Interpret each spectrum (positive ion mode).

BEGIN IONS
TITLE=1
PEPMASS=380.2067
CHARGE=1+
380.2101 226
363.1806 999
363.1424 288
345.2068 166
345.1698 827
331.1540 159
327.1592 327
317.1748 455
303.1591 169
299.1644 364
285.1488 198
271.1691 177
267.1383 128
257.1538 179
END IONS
Likely formula C20H26O6 ([M+NH4]+, ion C20H30NO6+). Elutes at 7.5 min.
Peaks:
- 380.2101: precursor
- 363.1806: C20H27O6+ loss of NH3
- 345.1698: C20H25O5+ loss of H2O + NH3
- 331.1540: C19H23O5+ loss of CH7NO
- 327.1592: C20H23O4+ loss of 2 H2O + NH3
- 317.1748: C19H25O4+ loss of CH5NO2
- 303.1591: C18H23O4+ loss of C2H7NO2
- 299.1644: C19H23O3+ loss of CH7NO3
- 285.1488: C18H21O3+ loss of C2H9NO3
- 271.1691: C18H23O2+
- 267.1383: C18H19O2+
- 257.1538: C17H21O2+

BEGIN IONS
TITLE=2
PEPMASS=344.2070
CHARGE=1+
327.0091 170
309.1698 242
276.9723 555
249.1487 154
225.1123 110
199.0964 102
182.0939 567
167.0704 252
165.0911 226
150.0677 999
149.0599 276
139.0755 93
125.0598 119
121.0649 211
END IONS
Likely formula C17H26O6 ([M+NH4]+, ion C17H30NO6+). Elutes at 7.6 min.
Peaks:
- 309.1698: C17H25O5+ loss of H2O + NH3
- 249.1487: C15H21O3+ loss of C2H9NO3
- 225.1123: C12H17O4+
- 199.0964: C10H15O4+
- 182.0939: C10H14O3+•
- 167.0704: C9H11O3+
- 165.0911: C10H13O2+
- 150.0677: C9H10O2+•
- 149.0599: C9H9O2+
- 139.0755: C8H11O2+
- 125.0598: C7H9O2+
- 121.0649: C8H9O+

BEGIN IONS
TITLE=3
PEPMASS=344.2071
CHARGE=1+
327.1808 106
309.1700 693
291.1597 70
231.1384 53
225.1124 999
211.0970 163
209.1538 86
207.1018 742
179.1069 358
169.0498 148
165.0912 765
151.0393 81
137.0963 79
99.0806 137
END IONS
Likely formula C17H26O6 ([M+NH4]+, ion C17H30NO6+). Elutes at 7.7 min.
Peaks:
- 327.1808: C17H27O6+ loss of NH3
- 309.1700: C17H25O5+ loss of H2O + NH3
- 291.1597: C17H23O4+ loss of 2 H2O + NH3
- 231.1384: C15H19O2+
- 225.1124: C12H17O4+
- 211.0970: C11H15O4+
- 209.1538: C13H21O2+
- 179.1069: C11H15O2+
- 169.0498: C8H9O4+
- 165.0912: C10H13O2+
- 151.0393: C8H7O3+
- 137.0963: C9H13O+
- 99.0806: C6H11O+

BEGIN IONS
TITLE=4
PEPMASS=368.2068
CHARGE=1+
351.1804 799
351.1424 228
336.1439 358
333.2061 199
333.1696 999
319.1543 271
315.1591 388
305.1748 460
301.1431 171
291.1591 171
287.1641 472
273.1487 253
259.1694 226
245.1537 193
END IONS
Likely formula C19H26O6 ([M+NH4]+, ion C19H30NO6+). Elutes at 7.4 min.
Peaks:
- 351.1804: C19H27O6+ loss of NH3
- 333.1696: C19H25O5+ loss of H2O + NH3
- 319.1543: C18H23O5+ loss of CH7NO
- 315.1591: C19H23O4+ loss of 2 H2O + NH3
- 305.1748: C18H25O4+ loss of CH5NO2
- 301.1431: C18H21O4+ loss of CH9NO2
- 291.1591: C17H23O4+ loss of C2H7NO2
- 287.1641: C18H23O3+ loss of CH7NO3
- 273.1487: C17H21O3+ loss of C2H9NO3
- 259.1694: C17H23O2+
- 245.1537: C16H21O2+

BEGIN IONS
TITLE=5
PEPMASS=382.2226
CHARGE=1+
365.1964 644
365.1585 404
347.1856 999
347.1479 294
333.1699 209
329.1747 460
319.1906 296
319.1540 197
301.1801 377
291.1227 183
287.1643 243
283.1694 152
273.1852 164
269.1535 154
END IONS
Likely formula C20H28O6 ([M+NH4]+, ion C20H32NO6+). Elutes at 7.4 min.
Peaks:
- 365.1964: C20H29O6+ loss of NH3
- 347.1856: C20H27O5+ loss of H2O + NH3
- 333.1699: C19H25O5+ loss of CH7NO
- 329.1747: C20H25O4+ loss of 2 H2O + NH3
- 319.1906: C19H27O4+ loss of CH5NO2
- 319.1540: C18H23O5+ loss of C2H9NO
- 301.1801: C19H25O3+ loss of CH7NO3
- 287.1643: C18H23O3+ loss of C2H9NO3
- 283.1694: C19H23O2+ loss of CH9NO4
- 273.1852: C18H25O2+
- 269.1535: C18H21O2+

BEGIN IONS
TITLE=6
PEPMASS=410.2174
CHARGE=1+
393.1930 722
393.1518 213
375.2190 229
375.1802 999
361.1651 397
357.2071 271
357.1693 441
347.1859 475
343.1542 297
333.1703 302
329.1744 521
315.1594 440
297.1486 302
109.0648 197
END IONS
Likely formula C21H28O7 ([M+NH4]+, ion C21H32NO7+). Elutes at 7.5 min.
Peaks:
- 375.1802: C21H27O6+ loss of H2O + NH3
- 361.1651: C20H25O6+ loss of CH7NO
- 357.1693: C21H25O5+ loss of 2 H2O + NH3
- 347.1859: C20H27O5+ loss of CH5NO2
- 343.1542: C20H23O5+ loss of CH9NO2
- 333.1703: C19H25O5+ loss of C2H7NO2
- 329.1744: C20H25O4+ loss of CH7NO3
- 315.1594: C19H23O4+ loss of C2H9NO3
- 297.1486: C19H21O3+
- 109.0648: C7H9O+

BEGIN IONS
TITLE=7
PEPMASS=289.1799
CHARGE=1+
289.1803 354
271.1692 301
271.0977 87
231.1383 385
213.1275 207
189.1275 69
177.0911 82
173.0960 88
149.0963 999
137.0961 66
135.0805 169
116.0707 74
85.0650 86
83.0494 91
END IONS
Ion formula C18H25O3+; adduct and structure open. Elutes at 7.4 min.
Peaks:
- 289.1803: precursor
- 271.1692: C18H23O2+ loss of H2O
- 231.1383: C15H19O2+ loss of C3H6O
- 213.1275: C15H17O+ loss of C3H8O2
- 189.1275: C13H17O+
- 177.0911: C11H13O2+
- 173.0960: C12H13O+
- 149.0963: C10H13O+
- 137.0961: C9H13O+
- 135.0805: C9H11O+
- 85.0650: C5H9O+
- 83.0494: C5H7O+

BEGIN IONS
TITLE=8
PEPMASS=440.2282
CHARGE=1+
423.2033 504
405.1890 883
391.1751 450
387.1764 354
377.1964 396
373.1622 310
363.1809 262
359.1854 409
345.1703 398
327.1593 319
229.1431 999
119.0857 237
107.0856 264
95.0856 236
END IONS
Ion formula C22H34NO8+; adduct and structure open. Elutes at 7.6 min.
Peaks:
- 391.1751: C21H27O7+ loss of CH7NO
- 377.1964: C21H29O6+ loss of CH5NO2
- 363.1809: C20H27O6+ loss of C2H7NO2
- 359.1854: C21H27O5+ loss of CH7NO3
- 345.1703: C20H25O5+ loss of C2H9NO3
- 327.1593: C20H23O4+
- 229.1431: C12H21O4+
- 119.0857: C9H11+
- 107.0856: C8H11+
- 95.0856: C7H11+

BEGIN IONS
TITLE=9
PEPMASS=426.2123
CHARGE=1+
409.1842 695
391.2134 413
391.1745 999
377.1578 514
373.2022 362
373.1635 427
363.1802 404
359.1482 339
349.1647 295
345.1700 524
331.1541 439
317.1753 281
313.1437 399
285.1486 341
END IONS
Likely formula C21H28O8 ([M+NH4]+, ion C21H32NO8+). Elutes at 7.3 min.
Peaks:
- 391.1745: C21H27O7+ loss of H2O + NH3
- 363.1802: C20H27O6+ loss of CH5NO2
- 349.1647: C19H25O6+ loss of C2H7NO2
- 345.1700: C20H25O5+ loss of CH7NO3
- 331.1541: C19H23O5+ loss of C2H9NO3
- 317.1753: C19H25O4+
- 313.1437: C19H21O4+
- 285.1486: C18H21O3+

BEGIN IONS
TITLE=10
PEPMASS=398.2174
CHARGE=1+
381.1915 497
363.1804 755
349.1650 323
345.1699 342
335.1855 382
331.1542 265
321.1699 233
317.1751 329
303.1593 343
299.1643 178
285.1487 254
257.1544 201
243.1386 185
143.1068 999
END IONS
Likely formula C20H28O7 ([M+NH4]+, ion C20H32NO7+). Elutes at 7.3 min.
Peaks:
- 381.1915: C20H29O7+ loss of NH3
- 363.1804: C20H27O6+ loss of H2O + NH3
- 349.1650: C19H25O6+ loss of CH7NO
- 345.1699: C20H25O5+ loss of 2 H2O + NH3
- 335.1855: C19H27O5+ loss of CH5NO2
- 331.1542: C19H23O5+ loss of CH9NO2
- 321.1699: C18H25O5+ loss of C2H7NO2
- 317.1751: C19H25O4+ loss of CH7NO3
- 303.1593: C18H23O4+ loss of C2H9NO3
- 299.1643: C19H23O3+ loss of CH9NO4
- 285.1487: C18H21O3+
- 257.1544: C17H21O2+
- 143.1068: C8H15O2+

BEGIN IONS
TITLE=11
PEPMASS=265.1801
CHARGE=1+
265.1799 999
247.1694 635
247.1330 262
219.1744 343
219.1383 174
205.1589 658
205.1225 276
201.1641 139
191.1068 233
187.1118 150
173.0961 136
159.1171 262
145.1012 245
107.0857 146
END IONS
Ion formula C16H25O3+; adduct and structure open. Elutes at 7.5 min.
Peaks:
- 265.1799: precursor
- 247.1694: C16H23O2+ loss of H2O
- 219.1744: C15H23O+ loss of CH2O2
- 219.1383: C14H19O2+ loss of C2H6O
- 205.1589: C14H21O+ loss of C2H4O2
- 205.1225: C13H17O2+ loss of C3H8O
- 201.1641: C15H21+ loss of CH2O2 + H2O
- 191.1068: C12H15O2+ loss of C4H10O
- 187.1118: C13H15O+ loss of C3H10O2
- 159.1171: C12H15+
- 145.1012: C11H13+
- 107.0857: C8H11+

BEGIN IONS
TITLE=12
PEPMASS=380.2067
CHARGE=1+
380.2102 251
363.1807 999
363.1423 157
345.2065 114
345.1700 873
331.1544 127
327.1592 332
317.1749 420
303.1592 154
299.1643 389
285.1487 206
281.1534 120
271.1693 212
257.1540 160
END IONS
Ion formula C20H30NO6+; adduct and structure open. Elutes at 7.4 min.
Peaks:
- 380.2102: precursor
- 363.1807: C20H27O6+ loss of NH3
- 345.1700: C20H25O5+ loss of H2O + NH3
- 331.1544: C19H23O5+ loss of CH7NO
- 327.1592: C20H23O4+ loss of 2 H2O + NH3
- 317.1749: C19H25O4+ loss of CH5NO2
- 303.1592: C18H23O4+ loss of C2H7NO2
- 299.1643: C19H23O3+ loss of CH7NO3
- 285.1487: C18H21O3+ loss of C2H9NO3
- 281.1534: C19H21O2+ loss of CH9NO4
- 271.1693: C18H23O2+
- 257.1540: C17H21O2+

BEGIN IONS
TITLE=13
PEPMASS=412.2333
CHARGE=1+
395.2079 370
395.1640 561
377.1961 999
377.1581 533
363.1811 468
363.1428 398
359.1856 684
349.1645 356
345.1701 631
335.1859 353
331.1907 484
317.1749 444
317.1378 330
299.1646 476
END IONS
Likely formula C21H30O7 ([M+NH4]+, ion C21H34NO7+). Elutes at 7.5 min.
Peaks:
- 395.2079: C21H31O7+ loss of NH3
- 377.1961: C21H29O6+ loss of H2O + NH3
- 363.1811: C20H27O6+ loss of CH7NO
- 359.1856: C21H27O5+ loss of 2 H2O + NH3
- 349.1645: C19H25O6+ loss of C2H9NO
- 345.1701: C20H25O5+ loss of CH9NO2
- 335.1859: C19H27O5+ loss of C2H7NO2
- 331.1907: C20H27O4+ loss of CH7NO3
- 317.1749: C19H25O4+ loss of C2H9NO3
- 317.1378: C18H21O5+ loss of C3H13NO2
- 299.1646: C19H23O3+

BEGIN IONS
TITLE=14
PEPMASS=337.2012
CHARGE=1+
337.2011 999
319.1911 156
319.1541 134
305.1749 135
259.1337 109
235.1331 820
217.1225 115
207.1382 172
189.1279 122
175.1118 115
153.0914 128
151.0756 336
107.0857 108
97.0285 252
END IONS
Ion formula C19H29O5+; adduct and structure open. Elutes at 7.6 min.
Peaks:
- 337.2011: precursor
- 319.1911: C19H27O4+ loss of H2O
- 305.1749: C18H25O4+ loss of CH4O
- 259.1337: C16H19O3+ loss of C3H10O2
- 235.1331: C14H19O3+
- 217.1225: C14H17O2+
- 207.1382: C13H19O2+
- 189.1279: C13H17O+
- 175.1118: C12H15O+
- 153.0914: C9H13O2+
- 151.0756: C9H11O2+
- 107.0857: C8H11+
- 97.0285: C5H5O2+

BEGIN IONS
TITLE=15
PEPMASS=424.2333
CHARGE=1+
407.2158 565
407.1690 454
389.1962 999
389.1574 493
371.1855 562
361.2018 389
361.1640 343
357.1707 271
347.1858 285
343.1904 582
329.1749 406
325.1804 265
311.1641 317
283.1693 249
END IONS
Likely formula C22H30O7 ([M+NH4]+, ion C22H34NO7+). Elutes at 7.5 min.
Peaks:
- 389.1962: C22H29O6+ loss of H2O + NH3
- 371.1855: C22H27O5+ loss of 2 H2O + NH3
- 361.2018: C21H29O5+ loss of CH5NO2
- 361.1640: C20H25O6+ loss of C2H9NO
- 357.1707: C21H25O5+ loss of CH9NO2
- 347.1858: C20H27O5+ loss of C2H7NO2
- 343.1904: C21H27O4+ loss of CH7NO3
- 329.1749: C20H25O4+ loss of C2H9NO3
- 325.1804: C21H25O3+ loss of CH9NO4
- 311.1641: C20H23O3+
- 283.1693: C19H23O2+

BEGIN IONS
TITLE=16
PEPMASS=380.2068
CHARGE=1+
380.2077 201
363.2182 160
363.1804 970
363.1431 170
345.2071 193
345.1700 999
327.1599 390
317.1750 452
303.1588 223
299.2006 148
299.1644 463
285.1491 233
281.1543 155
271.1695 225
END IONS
Likely formula C20H26O6 ([M+NH4]+, ion C20H30NO6+). Elutes at 7.7 min.
Peaks:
- 380.2077: precursor
- 363.1804: C20H27O6+ loss of NH3
- 345.1700: C20H25O5+ loss of H2O + NH3
- 327.1599: C20H23O4+ loss of 2 H2O + NH3
- 317.1750: C19H25O4+ loss of CH5NO2
- 303.1588: C18H23O4+ loss of C2H7NO2
- 299.1644: C19H23O3+ loss of CH7NO3
- 285.1491: C18H21O3+ loss of C2H9NO3
- 281.1543: C19H21O2+ loss of CH9NO4
- 271.1695: C18H23O2+

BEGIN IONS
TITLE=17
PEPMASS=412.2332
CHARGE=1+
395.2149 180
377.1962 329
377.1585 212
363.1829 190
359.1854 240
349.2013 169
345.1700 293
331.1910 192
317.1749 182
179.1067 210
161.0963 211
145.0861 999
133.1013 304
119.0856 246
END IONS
Likely formula C21H30O7 ([M+NH4]+, ion C21H34NO7+). Elutes at 7.6 min.
Peaks:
- 377.1962: C21H29O6+ loss of H2O + NH3
- 359.1854: C21H27O5+ loss of 2 H2O + NH3
- 349.2013: C20H29O5+ loss of CH5NO2
- 345.1700: C20H25O5+ loss of CH9NO2
- 331.1910: C20H27O4+ loss of CH7NO3
- 317.1749: C19H25O4+ loss of C2H9NO3
- 179.1067: C11H15O2+
- 161.0963: C11H13O+
- 145.0861: C7H13O3+
- 133.1013: C10H13+
- 119.0856: C9H11+

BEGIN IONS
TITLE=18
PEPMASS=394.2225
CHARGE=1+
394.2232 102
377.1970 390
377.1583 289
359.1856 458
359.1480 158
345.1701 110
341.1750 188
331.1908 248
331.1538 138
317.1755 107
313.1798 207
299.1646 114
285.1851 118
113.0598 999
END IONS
Likely formula C21H28O6 ([M+NH4]+, ion C21H32NO6+). Elutes at 7.5 min.
Peaks:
- 394.2232: precursor
- 377.1970: C21H29O6+ loss of NH3
- 359.1856: C21H27O5+ loss of H2O + NH3
- 345.1701: C20H25O5+ loss of CH7NO
- 341.1750: C21H25O4+ loss of 2 H2O + NH3
- 331.1908: C20H27O4+ loss of CH5NO2
- 331.1538: C19H23O5+ loss of C2H9NO
- 317.1755: C19H25O4+ loss of C2H7NO2
- 313.1798: C20H25O3+ loss of CH7NO3
- 299.1646: C19H23O3+ loss of C2H9NO3
- 285.1851: C19H25O2+
- 113.0598: C6H9O2+

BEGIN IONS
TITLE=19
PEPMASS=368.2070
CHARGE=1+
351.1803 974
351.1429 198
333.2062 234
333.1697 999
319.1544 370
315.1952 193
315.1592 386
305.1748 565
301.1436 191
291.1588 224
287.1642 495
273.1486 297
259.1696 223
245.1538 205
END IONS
Likely formula C19H26O6 ([M+NH4]+, ion C19H30NO6+). Elutes at 7.5 min.
Peaks:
- 351.1803: C19H27O6+ loss of NH3
- 333.1697: C19H25O5+ loss of H2O + NH3
- 319.1544: C18H23O5+ loss of CH7NO
- 315.1592: C19H23O4+ loss of 2 H2O + NH3
- 305.1748: C18H25O4+ loss of CH5NO2
- 301.1436: C18H21O4+ loss of CH9NO2
- 291.1588: C17H23O4+ loss of C2H7NO2
- 287.1642: C18H23O3+ loss of CH7NO3
- 273.1486: C17H21O3+ loss of C2H9NO3
- 259.1696: C17H23O2+
- 245.1538: C16H21O2+

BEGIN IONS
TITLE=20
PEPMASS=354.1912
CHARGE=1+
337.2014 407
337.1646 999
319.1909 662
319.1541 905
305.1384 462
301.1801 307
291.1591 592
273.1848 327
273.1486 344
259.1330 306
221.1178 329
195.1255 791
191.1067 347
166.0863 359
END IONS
Ion formula C18H28NO6+; adduct and structure open. Elutes at 7.6 min.
Peaks:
- 337.1646: C18H25O6+ loss of NH3
- 319.1541: C18H23O5+ loss of H2O + NH3
- 305.1384: C17H21O5+ loss of CH7NO
- 291.1591: C17H23O4+ loss of CH5NO2
- 273.1486: C17H21O3+ loss of CH7NO3
- 259.1330: C16H19O3+ loss of C2H9NO3
- 221.1178: C13H17O3+
- 195.1255: C11H17NO2+•
- 191.1067: C12H15O2+
- 166.0863: C9H12NO2+

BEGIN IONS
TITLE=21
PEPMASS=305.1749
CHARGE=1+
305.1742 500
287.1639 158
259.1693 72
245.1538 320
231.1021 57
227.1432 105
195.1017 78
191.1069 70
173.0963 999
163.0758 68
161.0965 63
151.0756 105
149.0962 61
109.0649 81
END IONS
Ion formula C18H25O4+; adduct and structure open. Elutes at 7.3 min.
Peaks:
- 305.1742: precursor
- 287.1639: C18H23O3+ loss of H2O
- 259.1693: C17H23O2+ loss of CH2O2
- 245.1538: C16H21O2+ loss of C2H4O2
- 231.1021: C14H15O3+ loss of C4H10O
- 227.1432: C16H19O+ loss of C2H6O3
- 195.1017: C11H15O3+
- 191.1069: C12H15O2+
- 173.0963: C12H13O+
- 163.0758: C10H11O2+
- 161.0965: C11H13O+
- 151.0756: C9H11O2+
- 149.0962: C10H13O+
- 109.0649: C7H9O+

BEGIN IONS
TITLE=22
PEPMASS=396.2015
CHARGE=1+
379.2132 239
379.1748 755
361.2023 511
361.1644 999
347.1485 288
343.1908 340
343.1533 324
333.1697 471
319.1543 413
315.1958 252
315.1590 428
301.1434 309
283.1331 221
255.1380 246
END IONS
Likely formula C20H26O7 ([M+NH4]+, ion C20H30NO7+). Elutes at 7.5 min.
Peaks:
- 379.1748: C20H27O7+ loss of NH3
- 361.1644: C20H25O6+ loss of H2O + NH3
- 347.1485: C19H23O6+ loss of CH7NO
- 333.1697: C19H25O5+ loss of CH5NO2
- 319.1543: C18H23O5+ loss of C2H7NO2
- 315.1590: C19H23O4+ loss of CH7NO3
- 301.1434: C18H21O4+ loss of C2H9NO3
- 283.1331: C18H19O3+
- 255.1380: C17H19O2+

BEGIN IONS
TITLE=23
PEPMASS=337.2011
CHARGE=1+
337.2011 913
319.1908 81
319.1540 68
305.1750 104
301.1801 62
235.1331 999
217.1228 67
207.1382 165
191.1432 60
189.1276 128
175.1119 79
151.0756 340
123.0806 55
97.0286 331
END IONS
Ion formula C19H29O5+; adduct and structure open. Elutes at 7.3 min.
Peaks:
- 337.2011: precursor
- 319.1908: C19H27O4+ loss of H2O
- 305.1750: C18H25O4+ loss of CH4O
- 301.1801: C19H25O3+ loss of 2 H2O
- 235.1331: C14H19O3+
- 217.1228: C14H17O2+
- 207.1382: C13H19O2+
- 191.1432: C13H19O+
- 189.1276: C13H17O+
- 175.1119: C12H15O+
- 151.0756: C9H11O2+
- 123.0806: C8H11O+
- 97.0286: C5H5O2+

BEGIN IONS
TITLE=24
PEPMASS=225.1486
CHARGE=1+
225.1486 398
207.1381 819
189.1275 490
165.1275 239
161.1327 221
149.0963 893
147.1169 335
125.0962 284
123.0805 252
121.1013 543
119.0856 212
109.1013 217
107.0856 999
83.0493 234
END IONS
Level 3: related to the [M+H]+ ion of 7-methylidene-10-oxo-4-propan-2-ylundec-5-enoic acid, C=C(C=CC(CCC(=O)O)C(C)C)CCC(C)=O, with -C2H4 (-28.0313 Da). Formula C13H20O3, [M+H]+. The formula is firmer than the structure. Elutes at 7.4 min.
Peaks:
- 225.1486: precursor
- 207.1381: C13H19O2+ loss of H2O
- 189.1275: C13H17O+ loss of 2 H2O
- 165.1275: C11H17O+ loss of C2H4O2
- 161.1327: C12H17+ loss of CH2O2 + H2O
- 149.0963: C10H13O+ loss of C3H8O2
- 147.1169: C11H15+ loss of C2H6O3
- 123.0805: C8H11O+
- 121.1013: C9H13+
- 119.0856: C9H11+
- 109.1013: C8H13+
- 107.0856: C8H11+
- 83.0493: C5H7O+

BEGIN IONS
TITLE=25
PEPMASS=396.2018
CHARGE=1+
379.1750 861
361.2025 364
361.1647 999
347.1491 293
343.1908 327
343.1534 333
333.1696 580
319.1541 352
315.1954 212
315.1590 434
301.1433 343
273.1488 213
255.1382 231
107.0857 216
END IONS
Likely formula C20H26O7 ([M+NH4]+, ion C20H30NO7+). Elutes at 7.3 min.
Peaks:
- 379.1750: C20H27O7+ loss of NH3
- 361.1647: C20H25O6+ loss of H2O + NH3
- 347.1491: C19H23O6+ loss of CH7NO
- 343.1534: C20H23O5+ loss of 2 H2O + NH3
- 333.1696: C19H25O5+ loss of CH5NO2
- 319.1541: C18H23O5+ loss of C2H7NO2
- 315.1590: C19H23O4+ loss of CH7NO3
- 301.1433: C18H21O4+ loss of C2H9NO3
- 273.1488: C17H21O3+
- 255.1382: C17H19O2+
- 107.0857: C8H11+

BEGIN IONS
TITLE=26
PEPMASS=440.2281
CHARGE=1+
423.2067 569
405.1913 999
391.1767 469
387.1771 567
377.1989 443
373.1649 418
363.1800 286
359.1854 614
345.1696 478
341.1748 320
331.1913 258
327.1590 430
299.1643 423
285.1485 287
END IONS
Likely formula C22H30O8 ([M+NH4]+, ion C22H34NO8+). Elutes at 7.3 min.
Peaks:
- 405.1913: C22H29O7+ loss of H2O + NH3
- 391.1767: C21H27O7+ loss of CH7NO
- 373.1649: C21H25O6+ loss of CH9NO2
- 363.1800: C20H27O6+ loss of C2H7NO2
- 359.1854: C21H27O5+ loss of CH7NO3
- 345.1696: C20H25O5+ loss of C2H9NO3
- 341.1748: C21H25O4+ loss of CH9NO4
- 331.1913: C20H27O4+
- 327.1590: C20H23O4+
- 299.1643: C19H23O3+

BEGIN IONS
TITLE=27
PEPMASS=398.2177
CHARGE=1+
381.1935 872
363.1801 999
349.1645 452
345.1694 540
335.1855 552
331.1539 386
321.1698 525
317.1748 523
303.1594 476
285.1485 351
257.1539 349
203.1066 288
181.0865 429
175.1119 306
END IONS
Likely formula C20H28O7 ([M+NH4]+, ion C20H32NO7+). Elutes at 7.6 min.
Peaks:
- 363.1801: C20H27O6+ loss of H2O + NH3
- 349.1645: C19H25O6+ loss of CH7NO
- 345.1694: C20H25O5+ loss of 2 H2O + NH3
- 335.1855: C19H27O5+ loss of CH5NO2
- 331.1539: C19H23O5+ loss of CH9NO2
- 321.1698: C18H25O5+ loss of C2H7NO2
- 317.1748: C19H25O4+ loss of CH7NO3
- 303.1594: C18H23O4+ loss of C2H9NO3
- 285.1485: C18H21O3+
- 257.1539: C17H21O2+
- 203.1066: C13H15O2+
- 181.0865: C10H13O3+
- 175.1119: C12H15O+

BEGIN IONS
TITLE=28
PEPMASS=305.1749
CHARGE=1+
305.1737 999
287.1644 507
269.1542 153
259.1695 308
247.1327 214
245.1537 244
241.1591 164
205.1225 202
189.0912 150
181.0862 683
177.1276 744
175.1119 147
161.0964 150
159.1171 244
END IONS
Ion formula C18H25O4+; adduct and structure open. Elutes at 7.6 min.
Peaks:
- 305.1737: precursor
- 287.1644: C18H23O3+ loss of H2O
- 269.1542: C18H21O2+ loss of 2 H2O
- 259.1695: C17H23O2+ loss of CH2O2
- 247.1327: C15H19O3+ loss of C3H6O
- 245.1537: C16H21O2+ loss of C2H4O2
- 241.1591: C17H21O+ loss of CH2O2 + H2O
- 205.1225: C13H17O2+
- 189.0912: C12H13O2+
- 181.0862: C10H13O3+
- 177.1276: C12H17O+
- 175.1119: C12H15O+
- 161.0964: C11H13O+
- 159.1171: C12H15+

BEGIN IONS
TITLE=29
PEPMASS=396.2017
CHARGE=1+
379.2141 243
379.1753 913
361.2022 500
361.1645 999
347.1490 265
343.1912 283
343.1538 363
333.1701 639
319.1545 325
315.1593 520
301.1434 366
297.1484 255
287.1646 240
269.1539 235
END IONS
Likely formula C20H26O7 ([M+NH4]+, ion C20H30NO7+). Elutes at 7.4 min.
Peaks:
- 379.1753: C20H27O7+ loss of NH3
- 361.1645: C20H25O6+ loss of H2O + NH3
- 347.1490: C19H23O6+ loss of CH7NO
- 343.1538: C20H23O5+ loss of 2 H2O + NH3
- 333.1701: C19H25O5+ loss of CH5NO2
- 319.1545: C18H23O5+ loss of C2H7NO2
- 315.1593: C19H23O4+ loss of CH7NO3
- 301.1434: C18H21O4+ loss of C2H9NO3
- 297.1484: C19H21O3+ loss of CH9NO4
- 287.1646: C18H23O3+
- 269.1539: C18H21O2+

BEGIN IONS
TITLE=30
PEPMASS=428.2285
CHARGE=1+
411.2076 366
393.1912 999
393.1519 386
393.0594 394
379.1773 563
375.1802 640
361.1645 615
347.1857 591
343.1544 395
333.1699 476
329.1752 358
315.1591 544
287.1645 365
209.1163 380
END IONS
Likely formula C21H30O8 ([M+NH4]+, ion C21H34NO8+). Elutes at 7.3 min.
Peaks:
- 393.1912: C21H29O7+ loss of H2O + NH3
- 375.1802: C21H27O6+ loss of 2 H2O + NH3
- 361.1645: C20H25O6+ loss of CH9NO2
- 347.1857: C20H27O5+ loss of CH7NO3
- 343.1544: C20H23O5+ loss of CH11NO3
- 333.1699: C19H25O5+ loss of C2H9NO3
- 329.1752: C20H25O4+ loss of CH9NO4
- 315.1591: C19H23O4+
- 287.1645: C18H23O3+

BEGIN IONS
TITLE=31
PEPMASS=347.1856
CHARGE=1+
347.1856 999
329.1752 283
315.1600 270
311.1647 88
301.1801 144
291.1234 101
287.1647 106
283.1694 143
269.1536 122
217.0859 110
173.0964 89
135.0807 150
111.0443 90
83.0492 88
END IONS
Ion formula C20H27O5+; adduct and structure open. Elutes at 7.7 min.
Peaks:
- 347.1856: precursor
- 329.1752: C20H25O4+ loss of H2O
- 315.1600: C19H23O4+ loss of CH4O
- 311.1647: C20H23O3+ loss of 2 H2O
- 301.1801: C19H25O3+ loss of CH2O2
- 291.1234: C16H19O5+ loss of C4H8
- 287.1647: C18H23O3+ loss of C2H4O2
- 283.1694: C19H23O2+ loss of CH2O2 + H2O
- 269.1536: C18H21O2+ loss of C2H6O3
- 217.0859: C13H13O3+
- 173.0964: C12H13O+
- 135.0807: C9H11O+
- 111.0443: C6H7O2+
- 83.0492: C5H7O+

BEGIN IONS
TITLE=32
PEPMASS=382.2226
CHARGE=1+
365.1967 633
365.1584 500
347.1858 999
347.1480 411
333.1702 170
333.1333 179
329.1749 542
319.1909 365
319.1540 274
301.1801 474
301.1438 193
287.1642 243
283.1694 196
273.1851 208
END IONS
Likely formula C20H28O6 ([M+NH4]+, ion C20H32NO6+). Elutes at 7.3 min.
Peaks:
- 365.1967: C20H29O6+ loss of NH3
- 347.1858: C20H27O5+ loss of H2O + NH3
- 333.1702: C19H25O5+ loss of CH7NO
- 329.1749: C20H25O4+ loss of 2 H2O + NH3
- 319.1909: C19H27O4+ loss of CH5NO2
- 319.1540: C18H23O5+ loss of C2H9NO
- 301.1801: C19H25O3+ loss of CH7NO3
- 301.1438: C18H21O4+ loss of C2H11NO2
- 287.1642: C18H23O3+ loss of C2H9NO3
- 283.1694: C19H23O2+ loss of CH9NO4
- 273.1851: C18H25O2+

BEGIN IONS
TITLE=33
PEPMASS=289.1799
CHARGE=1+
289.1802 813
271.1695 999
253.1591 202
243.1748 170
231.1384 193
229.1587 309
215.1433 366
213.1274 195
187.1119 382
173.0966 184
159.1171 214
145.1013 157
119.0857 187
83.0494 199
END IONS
Ion formula C18H25O3+; adduct and structure open. Elutes at 7.7 min.
Peaks:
- 289.1802: precursor
- 271.1695: C18H23O2+ loss of H2O
- 253.1591: C18H21O+ loss of 2 H2O
- 243.1748: C17H23O+ loss of CH2O2
- 231.1384: C15H19O2+ loss of C3H6O
- 229.1587: C16H21O+ loss of C2H4O2
- 215.1433: C15H19O+ loss of C3H6O2
- 213.1274: C15H17O+ loss of C3H8O2
- 187.1119: C13H15O+
- 173.0966: C12H13O+
- 159.1171: C12H15+
- 145.1013: C11H13+
- 119.0857: C9H11+
- 83.0494: C5H7O+

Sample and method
Source given for the study: Ocean Environmental Samples
MS platform: Q Exactive
Study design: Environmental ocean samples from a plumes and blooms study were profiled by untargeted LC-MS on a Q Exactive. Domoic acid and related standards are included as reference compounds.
Run details: method: Q Exactive LC-MS
Study: 220420 PlumesBlooms EnvMetabOrbi
Keywords: Ocean
